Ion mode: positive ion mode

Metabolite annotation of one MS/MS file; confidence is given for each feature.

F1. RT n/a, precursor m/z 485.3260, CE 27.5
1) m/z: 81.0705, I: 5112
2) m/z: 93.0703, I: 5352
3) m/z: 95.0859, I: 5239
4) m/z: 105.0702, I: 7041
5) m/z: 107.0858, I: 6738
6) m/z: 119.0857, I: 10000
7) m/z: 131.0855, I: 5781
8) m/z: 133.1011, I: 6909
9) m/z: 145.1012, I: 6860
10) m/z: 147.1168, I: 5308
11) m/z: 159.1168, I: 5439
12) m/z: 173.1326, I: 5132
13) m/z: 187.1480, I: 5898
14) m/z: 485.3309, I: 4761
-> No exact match. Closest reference: Asiatic Acid, CC1CCC2(C(=O)O)CCC3(C)C(=CCC4C5(C)CC(O)C(O)C(C)(CO)C5CCC43C)C2C1C ([M+H-H2O]+ 471.3469), shifted by +13.9793 (+O -H2). 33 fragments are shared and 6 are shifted. Ion formula C30H45O5+. Likely change: CH2 oxidized to a carbonyl. The link is tentative.
Peaks: 81.0705 = C6H9+ | 93.0703 = C7H9+ | 95.0859 = C7H11+ | 105.0702 = C8H9+ | 107.0858 = C8H11+ | 119.0857 = C9H11+ | 131.0855 = C10H11+ | 133.1011 = C10H13+ | 145.1012 = C11H13+ | 147.1168 = C11H15+ | 159.1168 = C12H15+ | 173.1326 = C13H17+ | 187.1480 = C14H19+ | 485.3309 = C30H45O5+ precursor

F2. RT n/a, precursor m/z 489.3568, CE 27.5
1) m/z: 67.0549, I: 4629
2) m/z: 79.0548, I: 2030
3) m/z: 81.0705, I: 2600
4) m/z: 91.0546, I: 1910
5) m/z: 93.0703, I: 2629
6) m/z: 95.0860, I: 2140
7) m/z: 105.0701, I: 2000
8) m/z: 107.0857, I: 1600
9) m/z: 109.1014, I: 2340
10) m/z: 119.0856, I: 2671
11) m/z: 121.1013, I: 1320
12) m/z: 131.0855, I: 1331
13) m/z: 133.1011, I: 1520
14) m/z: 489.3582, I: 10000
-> Composition C30H49O5+; not identified further.
Peaks: 67.0549 = C5H7+ | 79.0548 = C6H7+ | 81.0705 = C6H9+ | 91.0546 = C7H7+ | 93.0703 = C7H9+ | 95.0860 = C7H11+ | 105.0701 = C8H9+ | 107.0857 = C8H11+ | 109.1014 = C8H13+ | 119.0856 = C9H11+ | 121.1013 = C9H13+ | 131.0855 = C10H11+ | 133.1011 = C10H13+ | 489.3582 = C30H49O5+ precursor

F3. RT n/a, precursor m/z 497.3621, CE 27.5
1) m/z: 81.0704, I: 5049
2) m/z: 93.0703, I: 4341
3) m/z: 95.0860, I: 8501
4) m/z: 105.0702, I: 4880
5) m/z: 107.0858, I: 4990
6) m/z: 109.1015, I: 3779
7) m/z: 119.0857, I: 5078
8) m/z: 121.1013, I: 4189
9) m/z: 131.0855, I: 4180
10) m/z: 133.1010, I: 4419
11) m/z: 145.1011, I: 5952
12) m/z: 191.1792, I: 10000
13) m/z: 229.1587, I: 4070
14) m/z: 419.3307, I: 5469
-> Composition C32H49O4+; not identified further. Likely class: Prenol lipids.
Peaks: 81.0704 = C6H9+ | 93.0703 = C7H9+ | 95.0860 = C7H11+ | 105.0702 = C8H9+ | 107.0858 = C8H11+ | 109.1015 = C8H13+ | 119.0857 = C9H11+ | 121.1013 = C9H13+ | 131.0855 = C10H11+ | 133.1010 = C10H13+ | 145.1011 = C11H13+ | 191.1792 = C14H23+ | 229.1587 = C16H21O+ | 419.3307 = C30H43O+ (loss of C2H6O3)

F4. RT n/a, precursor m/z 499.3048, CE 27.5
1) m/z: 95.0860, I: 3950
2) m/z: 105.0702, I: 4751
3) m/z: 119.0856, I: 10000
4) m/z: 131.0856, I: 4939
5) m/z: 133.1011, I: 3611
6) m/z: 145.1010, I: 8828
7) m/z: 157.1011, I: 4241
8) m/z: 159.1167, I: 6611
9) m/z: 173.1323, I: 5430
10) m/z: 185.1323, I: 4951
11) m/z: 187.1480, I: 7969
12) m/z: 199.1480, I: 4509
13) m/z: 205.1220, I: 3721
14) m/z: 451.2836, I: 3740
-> Composition C30H43O6+; not identified further.
Peaks: 95.0860 = C7H11+ | 105.0702 = C8H9+ | 119.0856 = C9H11+ | 131.0856 = C10H11+ | 133.1011 = C10H13+ | 145.1010 = C11H13+ | 157.1011 = C12H13+ | 159.1167 = C12H15+ | 173.1323 = C13H17+ | 185.1323 = C14H17+ | 187.1480 = C14H19+ | 199.1480 = C15H19+ | 205.1220 = C13H17O2+ | 451.2836 = C29H39O4+ (loss of CH4O2)

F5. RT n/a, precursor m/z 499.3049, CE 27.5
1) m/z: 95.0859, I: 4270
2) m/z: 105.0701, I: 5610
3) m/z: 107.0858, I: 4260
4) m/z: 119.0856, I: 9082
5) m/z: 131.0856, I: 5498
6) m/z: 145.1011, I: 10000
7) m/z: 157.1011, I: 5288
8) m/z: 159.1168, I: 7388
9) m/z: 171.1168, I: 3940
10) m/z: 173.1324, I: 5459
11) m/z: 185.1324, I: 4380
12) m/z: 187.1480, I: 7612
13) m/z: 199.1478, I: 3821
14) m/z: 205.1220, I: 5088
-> Composition C30H43O6+; not identified further.
Peaks: 95.0859 = C7H11+ | 105.0701 = C8H9+ | 107.0858 = C8H11+ | 119.0856 = C9H11+ | 131.0856 = C10H11+ | 145.1011 = C11H13+ | 157.1011 = C12H13+ | 159.1168 = C12H15+ | 171.1168 = C13H15+ | 173.1324 = C13H17+ | 185.1324 = C14H17+ | 187.1480 = C14H19+ | 199.1478 = C15H19+ | 205.1220 = C13H17O2+

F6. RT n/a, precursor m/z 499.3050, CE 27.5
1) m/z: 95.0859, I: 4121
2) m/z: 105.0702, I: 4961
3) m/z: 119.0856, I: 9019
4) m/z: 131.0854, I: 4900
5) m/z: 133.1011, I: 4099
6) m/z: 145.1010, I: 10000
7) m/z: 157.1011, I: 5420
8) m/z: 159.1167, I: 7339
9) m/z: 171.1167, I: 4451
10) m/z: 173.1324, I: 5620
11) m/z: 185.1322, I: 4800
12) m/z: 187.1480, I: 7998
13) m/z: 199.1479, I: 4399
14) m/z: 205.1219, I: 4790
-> Composition C30H43O6+; not identified further. Likely class: Prenol lipids.
Peaks: 95.0859 = C7H11+ | 105.0702 = C8H9+ | 119.0856 = C9H11+ | 131.0854 = C10H11+ | 133.1011 = C10H13+ | 145.1010 = C11H13+ | 157.1011 = C12H13+ | 159.1167 = C12H15+ | 171.1167 = C13H15+ | 173.1324 = C13H17+ | 185.1322 = C14H17+ | 187.1480 = C14H19+ | 199.1479 = C15H19+ | 205.1219 = C13H17O2+

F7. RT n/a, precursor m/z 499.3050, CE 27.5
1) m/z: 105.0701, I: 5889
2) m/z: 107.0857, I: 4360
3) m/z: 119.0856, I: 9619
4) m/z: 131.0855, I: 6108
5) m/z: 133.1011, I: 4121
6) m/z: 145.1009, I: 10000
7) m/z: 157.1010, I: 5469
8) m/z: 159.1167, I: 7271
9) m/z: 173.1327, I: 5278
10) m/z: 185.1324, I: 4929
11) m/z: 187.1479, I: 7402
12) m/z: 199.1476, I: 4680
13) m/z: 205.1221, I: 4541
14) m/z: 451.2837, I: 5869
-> Composition C30H43O6+; not identified further.
Peaks: 105.0701 = C8H9+ | 107.0857 = C8H11+ | 119.0856 = C9H11+ | 131.0855 = C10H11+ | 133.1011 = C10H13+ | 145.1009 = C11H13+ | 157.1010 = C12H13+ | 159.1167 = C12H15+ | 173.1327 = C13H17+ | 185.1324 = C14H17+ | 187.1479 = C14H19+ | 199.1476 = C15H19+ | 205.1221 = C13H17O2+ | 451.2837 = C29H39O4+ (loss of CH4O2)

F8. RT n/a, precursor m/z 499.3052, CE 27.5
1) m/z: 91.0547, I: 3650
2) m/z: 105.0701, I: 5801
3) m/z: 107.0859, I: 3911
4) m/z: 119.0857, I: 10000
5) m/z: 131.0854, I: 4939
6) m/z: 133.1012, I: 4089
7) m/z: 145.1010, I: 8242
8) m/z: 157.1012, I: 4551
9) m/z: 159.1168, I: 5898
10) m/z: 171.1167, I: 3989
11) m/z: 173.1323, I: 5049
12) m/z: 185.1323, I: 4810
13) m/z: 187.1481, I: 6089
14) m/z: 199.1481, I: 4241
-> Composition C30H43O6+; not identified further. Likely class: Prenol lipids.
Peaks: 91.0547 = C7H7+ | 105.0701 = C8H9+ | 107.0859 = C8H11+ | 119.0857 = C9H11+ | 131.0854 = C10H11+ | 133.1012 = C10H13+ | 145.1010 = C11H13+ | 157.1012 = C12H13+ | 159.1168 = C12H15+ | 171.1167 = C13H15+ | 173.1323 = C13H17+ | 185.1323 = C14H17+ | 187.1481 = C14H19+ | 199.1481 = C15H19+

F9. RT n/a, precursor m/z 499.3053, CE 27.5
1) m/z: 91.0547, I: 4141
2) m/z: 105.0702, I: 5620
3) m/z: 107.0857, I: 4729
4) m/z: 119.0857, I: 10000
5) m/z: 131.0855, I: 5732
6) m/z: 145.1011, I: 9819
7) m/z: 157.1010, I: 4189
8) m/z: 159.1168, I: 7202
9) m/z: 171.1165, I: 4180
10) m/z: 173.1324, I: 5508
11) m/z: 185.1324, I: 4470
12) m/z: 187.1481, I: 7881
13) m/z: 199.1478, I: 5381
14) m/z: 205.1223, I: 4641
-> Composition C30H43O6+; not identified further.
Peaks: 91.0547 = C7H7+ | 105.0702 = C8H9+ | 107.0857 = C8H11+ | 119.0857 = C9H11+ | 131.0855 = C10H11+ | 145.1011 = C11H13+ | 157.1010 = C12H13+ | 159.1168 = C12H15+ | 171.1165 = C13H15+ | 173.1324 = C13H17+ | 185.1324 = C14H17+ | 187.1481 = C14H19+ | 199.1478 = C15H19+ | 205.1223 = C13H17O2+

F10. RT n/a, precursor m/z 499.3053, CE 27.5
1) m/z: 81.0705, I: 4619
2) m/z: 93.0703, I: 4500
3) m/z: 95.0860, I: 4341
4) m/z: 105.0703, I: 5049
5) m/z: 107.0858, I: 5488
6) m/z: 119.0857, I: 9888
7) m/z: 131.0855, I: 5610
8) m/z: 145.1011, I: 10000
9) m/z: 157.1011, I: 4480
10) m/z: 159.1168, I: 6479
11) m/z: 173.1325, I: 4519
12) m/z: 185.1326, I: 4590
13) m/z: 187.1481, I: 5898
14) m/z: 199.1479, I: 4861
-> Composition C30H43O6+; not identified further.
Peaks: 81.0705 = C6H9+ | 93.0703 = C7H9+ | 95.0860 = C7H11+ | 105.0703 = C8H9+ | 107.0858 = C8H11+ | 119.0857 = C9H11+ | 131.0855 = C10H11+ | 145.1011 = C11H13+ | 157.1011 = C12H13+ | 159.1168 = C12H15+ | 173.1325 = C13H17+ | 185.1326 = C14H17+ | 187.1481 = C14H19+ | 199.1479 = C15H19+

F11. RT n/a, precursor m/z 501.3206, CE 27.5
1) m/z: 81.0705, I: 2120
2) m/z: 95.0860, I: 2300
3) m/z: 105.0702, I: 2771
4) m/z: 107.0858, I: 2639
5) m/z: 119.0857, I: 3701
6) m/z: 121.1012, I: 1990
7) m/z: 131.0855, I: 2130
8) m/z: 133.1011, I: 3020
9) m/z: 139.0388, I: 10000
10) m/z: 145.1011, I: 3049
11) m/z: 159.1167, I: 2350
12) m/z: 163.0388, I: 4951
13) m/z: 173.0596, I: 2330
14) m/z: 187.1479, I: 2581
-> C30H45O6+; most likely C30H44O6 as [M+H]+. No structure assigned.
Peaks: 81.0705 = C6H9+ | 95.0860 = C7H11+ | 105.0702 = C8H9+ | 107.0858 = C8H11+ | 119.0857 = C9H11+ | 121.1012 = C9H13+ | 131.0855 = C10H11+ | 133.1011 = C10H13+ | 139.0388 = C7H7O3+ | 145.1011 = C11H13+ | 159.1167 = C12H15+ | 163.0388 = C9H7O3+ | 173.0596 = C11H9O2+ | 187.1479 = C14H19+

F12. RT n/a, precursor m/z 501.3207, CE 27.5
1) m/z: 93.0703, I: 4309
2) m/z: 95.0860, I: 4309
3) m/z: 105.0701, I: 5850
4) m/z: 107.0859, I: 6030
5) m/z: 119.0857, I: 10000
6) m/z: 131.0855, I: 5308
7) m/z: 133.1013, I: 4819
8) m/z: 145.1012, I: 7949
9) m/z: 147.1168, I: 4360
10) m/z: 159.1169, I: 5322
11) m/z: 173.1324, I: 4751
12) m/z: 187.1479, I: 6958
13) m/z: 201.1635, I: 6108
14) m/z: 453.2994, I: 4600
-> C30H45O6+; most likely C30H44O6 as [M+H]+. No structure assigned.
Peaks: 93.0703 = C7H9+ | 95.0860 = C7H11+ | 105.0701 = C8H9+ | 107.0859 = C8H11+ | 119.0857 = C9H11+ | 131.0855 = C10H11+ | 133.1013 = C10H13+ | 145.1012 = C11H13+ | 147.1168 = C11H15+ | 159.1169 = C12H15+ | 173.1324 = C13H17+ | 187.1479 = C14H19+ | 201.1635 = C15H21+ | 453.2994 = C29H41O4+ (loss of CH4O2)

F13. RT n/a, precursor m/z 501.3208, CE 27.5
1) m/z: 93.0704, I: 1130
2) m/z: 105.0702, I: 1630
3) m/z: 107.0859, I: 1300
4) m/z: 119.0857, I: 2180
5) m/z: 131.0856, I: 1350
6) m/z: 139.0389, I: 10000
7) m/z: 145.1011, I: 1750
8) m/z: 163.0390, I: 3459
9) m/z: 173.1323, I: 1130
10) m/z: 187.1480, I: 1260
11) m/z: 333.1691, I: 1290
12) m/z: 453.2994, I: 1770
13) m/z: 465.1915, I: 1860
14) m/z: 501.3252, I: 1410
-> Composition C30H45O6+; not identified further.
Peaks: 93.0704 = C7H9+ | 105.0702 = C8H9+ | 107.0859 = C8H11+ | 119.0857 = C9H11+ | 131.0856 = C10H11+ | 139.0389 = C7H7O3+ | 145.1011 = C11H13+ | 163.0390 = C9H7O3+ | 173.1323 = C13H17+ | 187.1480 = C14H19+ | 333.1691 = C19H25O5+ | 453.2994 = C29H41O4+ (loss of CH4O2) | 501.3252 = C30H45O6+ precursor

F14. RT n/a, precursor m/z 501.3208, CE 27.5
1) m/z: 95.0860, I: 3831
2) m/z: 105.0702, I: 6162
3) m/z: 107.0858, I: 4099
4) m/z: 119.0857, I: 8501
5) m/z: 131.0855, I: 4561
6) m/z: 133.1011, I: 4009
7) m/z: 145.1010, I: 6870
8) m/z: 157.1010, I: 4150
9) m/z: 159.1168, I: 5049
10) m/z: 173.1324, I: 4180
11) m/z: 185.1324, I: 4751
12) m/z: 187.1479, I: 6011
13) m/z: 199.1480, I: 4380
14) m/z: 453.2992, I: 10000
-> Composition C30H45O6+; not identified further.
Peaks: 95.0860 = C7H11+ | 105.0702 = C8H9+ | 107.0858 = C8H11+ | 119.0857 = C9H11+ | 131.0855 = C10H11+ | 133.1011 = C10H13+ | 145.1010 = C11H13+ | 157.1010 = C12H13+ | 159.1168 = C12H15+ | 173.1324 = C13H17+ | 185.1324 = C14H17+ | 187.1479 = C14H19+ | 199.1480 = C15H19+ | 453.2992 = C29H41O4+ (loss of CH4O2)

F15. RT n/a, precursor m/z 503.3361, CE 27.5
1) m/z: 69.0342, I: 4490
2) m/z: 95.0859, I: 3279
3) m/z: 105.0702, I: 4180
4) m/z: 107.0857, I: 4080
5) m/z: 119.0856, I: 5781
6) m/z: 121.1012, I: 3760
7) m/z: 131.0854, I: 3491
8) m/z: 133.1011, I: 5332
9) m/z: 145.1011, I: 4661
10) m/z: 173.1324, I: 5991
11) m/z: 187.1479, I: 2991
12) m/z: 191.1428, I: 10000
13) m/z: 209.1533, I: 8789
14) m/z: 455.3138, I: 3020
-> Composition C30H47O6+; not identified further.
Peaks: 69.0342 = C4H5O+ | 95.0859 = C7H11+ | 105.0702 = C8H9+ | 107.0857 = C8H11+ | 119.0856 = C9H11+ | 121.1012 = C9H13+ | 131.0854 = C10H11+ | 133.1011 = C10H13+ | 145.1011 = C11H13+ | 173.1324 = C13H17+ | 187.1479 = C14H19+ | 191.1428 = C13H19O+ | 209.1533 = C13H21O2+

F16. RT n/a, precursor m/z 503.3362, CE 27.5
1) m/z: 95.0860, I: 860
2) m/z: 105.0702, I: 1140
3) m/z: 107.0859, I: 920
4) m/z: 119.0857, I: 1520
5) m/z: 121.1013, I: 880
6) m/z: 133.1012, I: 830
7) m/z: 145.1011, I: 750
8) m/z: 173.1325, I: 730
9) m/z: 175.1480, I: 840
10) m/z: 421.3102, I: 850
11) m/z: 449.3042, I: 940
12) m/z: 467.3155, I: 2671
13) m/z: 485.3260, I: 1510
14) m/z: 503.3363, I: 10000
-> C30H47O6+; most likely C30H46O6 as [M+H]+. No structure assigned.
Peaks: 95.0860 = C7H11+ | 105.0702 = C8H9+ | 107.0859 = C8H11+ | 119.0857 = C9H11+ | 121.1013 = C9H13+ | 133.1012 = C10H13+ | 145.1011 = C11H13+ | 173.1325 = C13H17+ | 175.1480 = C13H19+ | 421.3102 = C29H41O2+ (loss of CH6O4) | 449.3042 = C30H41O3+ (loss of 3 H2O) | 467.3155 = C30H43O4+ (loss of 2 H2O) | 485.3260 = C30H45O5+ (loss of H2O) | 503.3363 = C30H47O6+ precursor

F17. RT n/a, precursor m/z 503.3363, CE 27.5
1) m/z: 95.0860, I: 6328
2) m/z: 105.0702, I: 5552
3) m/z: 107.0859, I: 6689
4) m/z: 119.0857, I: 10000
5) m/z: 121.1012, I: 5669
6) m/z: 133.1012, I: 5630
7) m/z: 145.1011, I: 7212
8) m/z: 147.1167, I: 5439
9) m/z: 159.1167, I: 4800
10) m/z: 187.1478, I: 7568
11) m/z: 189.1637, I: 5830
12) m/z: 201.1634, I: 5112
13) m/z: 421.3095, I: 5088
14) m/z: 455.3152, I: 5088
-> C30H47O6+; most likely C30H46O6 as [M+H]+. No structure assigned.
Peaks: 95.0860 = C7H11+ | 105.0702 = C8H9+ | 107.0859 = C8H11+ | 119.0857 = C9H11+ | 121.1012 = C9H13+ | 133.1012 = C10H13+ | 145.1011 = C11H13+ | 147.1167 = C11H15+ | 159.1167 = C12H15+ | 187.1478 = C14H19+ | 189.1637 = C14H21+ | 201.1634 = C15H21+ | 421.3095 = C29H41O2+ (loss of CH6O4) | 455.3152 = C29H43O4+ (loss of CH4O2)

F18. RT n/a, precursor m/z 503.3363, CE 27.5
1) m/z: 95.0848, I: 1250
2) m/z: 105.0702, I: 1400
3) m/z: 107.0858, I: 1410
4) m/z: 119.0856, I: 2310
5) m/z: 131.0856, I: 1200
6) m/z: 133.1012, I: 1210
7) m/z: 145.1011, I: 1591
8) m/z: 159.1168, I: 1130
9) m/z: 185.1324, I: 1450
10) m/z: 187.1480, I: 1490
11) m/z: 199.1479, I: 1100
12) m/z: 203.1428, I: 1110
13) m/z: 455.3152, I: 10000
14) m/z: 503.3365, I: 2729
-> Composition C30H47O6+; not identified further.
Peaks: 95.0848 = C7H11+ | 105.0702 = C8H9+ | 107.0858 = C8H11+ | 119.0856 = C9H11+ | 131.0856 = C10H11+ | 133.1012 = C10H13+ | 145.1011 = C11H13+ | 159.1168 = C12H15+ | 185.1324 = C14H17+ | 187.1480 = C14H19+ | 199.1479 = C15H19+ | 203.1428 = C14H19O+ | 455.3152 = C29H43O4+ (loss of CH4O2) | 503.3365 = C30H47O6+ precursor

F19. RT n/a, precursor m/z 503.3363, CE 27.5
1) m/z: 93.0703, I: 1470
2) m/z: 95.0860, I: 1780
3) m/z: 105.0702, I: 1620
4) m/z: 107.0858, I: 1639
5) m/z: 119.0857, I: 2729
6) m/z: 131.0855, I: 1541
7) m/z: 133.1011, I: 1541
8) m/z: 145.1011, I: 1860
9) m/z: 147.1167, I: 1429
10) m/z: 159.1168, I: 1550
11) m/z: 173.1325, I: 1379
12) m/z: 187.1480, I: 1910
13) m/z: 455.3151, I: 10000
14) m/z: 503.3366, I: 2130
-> Composition C30H47O6+; not identified further.
Peaks: 93.0703 = C7H9+ | 95.0860 = C7H11+ | 105.0702 = C8H9+ | 107.0858 = C8H11+ | 119.0857 = C9H11+ | 131.0855 = C10H11+ | 133.1011 = C10H13+ | 145.1011 = C11H13+ | 147.1167 = C11H15+ | 159.1168 = C12H15+ | 173.1325 = C13H17+ | 187.1480 = C14H19+ | 455.3151 = C29H43O4+ (loss of CH4O2) | 503.3366 = C30H47O6+ precursor

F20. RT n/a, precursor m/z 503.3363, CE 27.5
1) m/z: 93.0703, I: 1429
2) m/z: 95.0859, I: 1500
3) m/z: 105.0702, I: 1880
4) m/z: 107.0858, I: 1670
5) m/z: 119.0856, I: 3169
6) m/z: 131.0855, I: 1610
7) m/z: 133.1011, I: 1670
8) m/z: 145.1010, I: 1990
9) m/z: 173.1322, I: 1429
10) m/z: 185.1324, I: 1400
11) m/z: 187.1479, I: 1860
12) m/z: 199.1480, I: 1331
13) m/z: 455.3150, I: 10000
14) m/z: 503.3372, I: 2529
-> Composition C30H47O6+; not identified further.
Peaks: 93.0703 = C7H9+ | 95.0859 = C7H11+ | 105.0702 = C8H9+ | 107.0858 = C8H11+ | 119.0856 = C9H11+ | 131.0855 = C10H11+ | 133.1011 = C10H13+ | 145.1010 = C11H13+ | 173.1322 = C13H17+ | 185.1324 = C14H17+ | 187.1479 = C14H19+ | 199.1480 = C15H19+ | 455.3150 = C29H43O4+ (loss of CH4O2) | 503.3372 = C30H47O6+ precursor

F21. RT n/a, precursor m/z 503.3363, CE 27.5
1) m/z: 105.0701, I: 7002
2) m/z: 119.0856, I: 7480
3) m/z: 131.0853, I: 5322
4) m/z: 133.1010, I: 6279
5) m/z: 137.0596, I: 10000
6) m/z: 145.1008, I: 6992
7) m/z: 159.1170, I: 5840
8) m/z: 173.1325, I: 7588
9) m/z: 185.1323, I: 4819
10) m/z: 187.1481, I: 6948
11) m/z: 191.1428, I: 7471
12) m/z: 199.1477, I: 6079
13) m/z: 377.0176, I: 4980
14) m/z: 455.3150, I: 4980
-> Composition C30H47O6+; not identified further.
Peaks: 105.0701 = C8H9+ | 119.0856 = C9H11+ | 131.0853 = C10H11+ | 133.1010 = C10H13+ | 137.0596 = C8H9O2+ | 145.1008 = C11H13+ | 159.1170 = C12H15+ | 173.1325 = C13H17+ | 185.1323 = C14H17+ | 187.1481 = C14H19+ | 191.1428 = C13H19O+ | 199.1477 = C15H19+ | 455.3150 = C29H43O4+ (loss of CH4O2)

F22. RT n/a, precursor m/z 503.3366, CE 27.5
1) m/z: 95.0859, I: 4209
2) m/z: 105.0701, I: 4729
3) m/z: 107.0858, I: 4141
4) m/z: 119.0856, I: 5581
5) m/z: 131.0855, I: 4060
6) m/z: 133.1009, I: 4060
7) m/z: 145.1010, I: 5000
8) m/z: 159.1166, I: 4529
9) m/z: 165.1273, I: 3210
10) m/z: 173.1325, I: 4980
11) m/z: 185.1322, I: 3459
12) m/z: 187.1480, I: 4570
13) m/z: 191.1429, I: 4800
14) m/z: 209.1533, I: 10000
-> Composition C30H47O6+; not identified further.
Peaks: 95.0859 = C7H11+ | 105.0701 = C8H9+ | 107.0858 = C8H11+ | 119.0856 = C9H11+ | 131.0855 = C10H11+ | 133.1009 = C10H13+ | 145.1010 = C11H13+ | 159.1166 = C12H15+ | 165.1273 = C11H17O+ | 173.1325 = C13H17+ | 185.1322 = C14H17+ | 187.1480 = C14H19+ | 191.1429 = C13H19O+ | 209.1533 = C13H21O2+

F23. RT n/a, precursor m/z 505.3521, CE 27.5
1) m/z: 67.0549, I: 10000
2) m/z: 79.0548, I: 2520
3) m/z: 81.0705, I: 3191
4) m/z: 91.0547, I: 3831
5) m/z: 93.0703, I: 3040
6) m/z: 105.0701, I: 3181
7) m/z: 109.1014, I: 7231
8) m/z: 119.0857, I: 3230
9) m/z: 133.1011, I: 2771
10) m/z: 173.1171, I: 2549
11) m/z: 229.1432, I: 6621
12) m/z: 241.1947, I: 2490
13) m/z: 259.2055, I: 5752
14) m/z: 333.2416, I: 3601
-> Composition C30H49O6+; not identified further.
Peaks: 67.0549 = C5H7+ | 79.0548 = C6H7+ | 81.0705 = C6H9+ | 91.0547 = C7H7+ | 93.0703 = C7H9+ | 105.0701 = C8H9+ | 109.1014 = C8H13+ | 119.0857 = C9H11+ | 133.1011 = C10H13+ | 173.1171 = C9H17O3+ | 229.1432 = C12H21O4+ | 241.1947 = C18H25+ | 259.2055 = C18H27O+ | 333.2416 = C21H33O3+

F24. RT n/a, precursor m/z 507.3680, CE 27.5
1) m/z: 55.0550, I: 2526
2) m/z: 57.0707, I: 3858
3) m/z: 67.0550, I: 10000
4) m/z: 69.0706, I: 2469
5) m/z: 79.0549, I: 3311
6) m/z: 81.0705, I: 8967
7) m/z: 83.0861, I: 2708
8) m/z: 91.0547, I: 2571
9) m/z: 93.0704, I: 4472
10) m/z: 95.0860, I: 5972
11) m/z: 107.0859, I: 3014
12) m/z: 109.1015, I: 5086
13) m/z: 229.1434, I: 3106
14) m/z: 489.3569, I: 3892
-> Composition C30H51O6+; not identified further.
Peaks: 55.0550 = C4H7+ | 57.0707 = C4H9+ | 67.0550 = C5H7+ | 69.0706 = C5H9+ | 79.0549 = C6H7+ | 81.0705 = C6H9+ | 83.0861 = C6H11+ | 91.0547 = C7H7+ | 93.0704 = C7H9+ | 95.0860 = C7H11+ | 107.0859 = C8H11+ | 109.1015 = C8H13+ | 229.1434 = C12H21O4+ | 489.3569 = C30H49O5+ (loss of H2O)

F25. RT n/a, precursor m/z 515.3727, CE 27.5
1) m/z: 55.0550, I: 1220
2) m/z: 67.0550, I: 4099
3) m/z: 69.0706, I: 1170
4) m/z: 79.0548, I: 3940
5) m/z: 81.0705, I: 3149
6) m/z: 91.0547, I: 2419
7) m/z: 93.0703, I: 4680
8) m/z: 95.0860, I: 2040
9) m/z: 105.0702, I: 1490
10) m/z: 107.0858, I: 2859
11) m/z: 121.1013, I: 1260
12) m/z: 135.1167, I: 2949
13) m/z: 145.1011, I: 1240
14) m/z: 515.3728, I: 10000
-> Composition C32H51O5+; not identified further.
Peaks: 55.0550 = C4H7+ | 67.0550 = C5H7+ | 69.0706 = C5H9+ | 79.0548 = C6H7+ | 81.0705 = C6H9+ | 91.0547 = C7H7+ | 93.0703 = C7H9+ | 95.0860 = C7H11+ | 105.0702 = C8H9+ | 107.0858 = C8H11+ | 121.1013 = C9H13+ | 135.1167 = C10H15+ | 145.1011 = C11H13+ | 515.3728 = C32H51O5+ precursor

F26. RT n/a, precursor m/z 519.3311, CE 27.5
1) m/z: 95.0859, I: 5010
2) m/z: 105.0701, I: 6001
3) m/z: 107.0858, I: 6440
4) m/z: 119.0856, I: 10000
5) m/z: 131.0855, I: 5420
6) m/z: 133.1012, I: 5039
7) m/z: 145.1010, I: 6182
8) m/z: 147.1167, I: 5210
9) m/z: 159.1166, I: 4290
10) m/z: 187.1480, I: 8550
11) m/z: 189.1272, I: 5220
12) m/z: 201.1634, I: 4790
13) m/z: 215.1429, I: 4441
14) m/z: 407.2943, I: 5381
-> C30H47O7+; most likely C30H46O7 as [M+H]+. No structure assigned.
Peaks: 95.0859 = C7H11+ | 105.0701 = C8H9+ | 107.0858 = C8H11+ | 119.0856 = C9H11+ | 131.0855 = C10H11+ | 133.1012 = C10H13+ | 145.1010 = C11H13+ | 147.1167 = C11H15+ | 159.1166 = C12H15+ | 187.1480 = C14H19+ | 189.1272 = C13H17O+ | 201.1634 = C15H21+ | 215.1429 = C15H19O+ | 407.2943 = C28H39O2+

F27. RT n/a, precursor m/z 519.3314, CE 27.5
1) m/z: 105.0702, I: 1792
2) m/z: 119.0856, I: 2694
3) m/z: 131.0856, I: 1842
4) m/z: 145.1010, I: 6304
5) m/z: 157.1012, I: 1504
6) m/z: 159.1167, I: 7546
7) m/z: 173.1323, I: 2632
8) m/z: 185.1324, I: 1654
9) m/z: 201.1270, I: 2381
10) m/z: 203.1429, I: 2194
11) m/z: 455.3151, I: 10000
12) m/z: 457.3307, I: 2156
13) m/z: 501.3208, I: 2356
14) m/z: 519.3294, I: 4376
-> C30H47O7+; most likely C30H46O7 as [M+H]+. No structure assigned.
Peaks: 105.0702 = C8H9+ | 119.0856 = C9H11+ | 131.0856 = C10H11+ | 145.1010 = C11H13+ | 157.1012 = C12H13+ | 159.1167 = C12H15+ | 173.1323 = C13H17+ | 185.1324 = C14H17+ | 201.1270 = C14H17O+ | 203.1429 = C14H19O+ | 455.3151 = C29H43O4+ (loss of CH2O2 + H2O) | 457.3307 = C29H45O4+ (loss of CH2O3) | 501.3208 = C30H45O6+ (loss of H2O) | 519.3294 = C30H47O7+ precursor

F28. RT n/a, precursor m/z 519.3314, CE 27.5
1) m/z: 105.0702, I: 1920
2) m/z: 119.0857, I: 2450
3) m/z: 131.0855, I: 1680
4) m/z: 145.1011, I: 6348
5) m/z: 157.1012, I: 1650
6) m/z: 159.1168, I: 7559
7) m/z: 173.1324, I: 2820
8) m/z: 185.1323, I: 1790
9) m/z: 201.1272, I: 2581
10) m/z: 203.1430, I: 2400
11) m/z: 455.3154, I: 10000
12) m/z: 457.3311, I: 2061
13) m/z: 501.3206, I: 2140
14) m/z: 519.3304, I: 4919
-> C30H47O7+; most likely C30H46O7 as [M+H]+. No structure assigned.
Peaks: 105.0702 = C8H9+ | 119.0857 = C9H11+ | 131.0855 = C10H11+ | 145.1011 = C11H13+ | 157.1012 = C12H13+ | 159.1168 = C12H15+ | 173.1324 = C13H17+ | 185.1323 = C14H17+ | 201.1272 = C14H17O+ | 203.1430 = C14H19O+ | 455.3154 = C29H43O4+ (loss of CH2O2 + H2O) | 457.3311 = C29H45O4+ (loss of CH2O3) | 501.3206 = C30H45O6+ (loss of H2O) | 519.3304 = C30H47O7+ precursor

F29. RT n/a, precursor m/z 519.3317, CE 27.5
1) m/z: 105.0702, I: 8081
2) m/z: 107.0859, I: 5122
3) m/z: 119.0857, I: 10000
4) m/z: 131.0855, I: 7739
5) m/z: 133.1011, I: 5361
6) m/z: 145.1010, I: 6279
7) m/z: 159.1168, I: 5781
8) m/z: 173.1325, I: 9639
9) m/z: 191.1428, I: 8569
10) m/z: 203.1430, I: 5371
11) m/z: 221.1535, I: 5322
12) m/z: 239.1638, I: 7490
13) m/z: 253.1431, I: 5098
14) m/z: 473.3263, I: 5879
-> C30H47O7+; most likely C30H46O7 as [M+H]+. No structure assigned. Likely class: Prenol lipids.
Peaks: 105.0702 = C8H9+ | 107.0859 = C8H11+ | 119.0857 = C9H11+ | 131.0855 = C10H11+ | 133.1011 = C10H13+ | 145.1010 = C11H13+ | 159.1168 = C12H15+ | 173.1325 = C13H17+ | 191.1428 = C13H19O+ | 203.1430 = C14H19O+ | 221.1535 = C14H21O2+ | 239.1638 = C14H23O3+ | 253.1431 = C14H21O4+ | 473.3263 = C29H45O5+ (loss of CH2O2)

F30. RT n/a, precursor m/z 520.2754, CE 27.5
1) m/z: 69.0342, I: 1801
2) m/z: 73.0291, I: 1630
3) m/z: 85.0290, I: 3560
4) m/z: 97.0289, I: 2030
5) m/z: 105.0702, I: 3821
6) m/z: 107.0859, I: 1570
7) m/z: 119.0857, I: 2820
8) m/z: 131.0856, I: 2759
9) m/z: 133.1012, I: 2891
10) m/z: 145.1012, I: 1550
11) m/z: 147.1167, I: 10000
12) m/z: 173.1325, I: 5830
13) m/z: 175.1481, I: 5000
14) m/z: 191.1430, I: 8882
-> C24H42NO11+; most likely C24H38O11 as [M+NH4]+. No structure assigned.
Peaks: 69.0342 = C4H5O+ | 73.0291 = C3H5O2+ | 85.0290 = C4H5O2+ | 97.0289 = C5H5O2+ | 105.0702 = C8H9+ | 107.0859 = C8H11+ | 119.0857 = C9H11+ | 131.0856 = C10H11+ | 133.1012 = C10H13+ | 145.1012 = C11H13+ | 147.1167 = C11H15+ | 173.1325 = C13H17+ | 175.1481 = C13H19+ | 191.1430 = C13H19O+
Chance of each structure for C24H38O11 [M+NH4]+: CC(=O)C=CC1=C(C)C(OC2OC(COC3OCC(O)C(O)C3O)C(O)C(O)C2O)CCC1(C)C: 0.11 | CC(=O)C=CC1=C(C)CC(OC2OC(COC3OCC(O)C(O)C3O)C(O)C(O)C2O)CC1(C)C (in silico): 0.04 | CC(=O)C=CC1=C(C)C(OC2OC(COC3OC(CO)C(O)C3O)C(O)C(O)C2O)CCC1(C)C: 0.03 | something else: 0.82
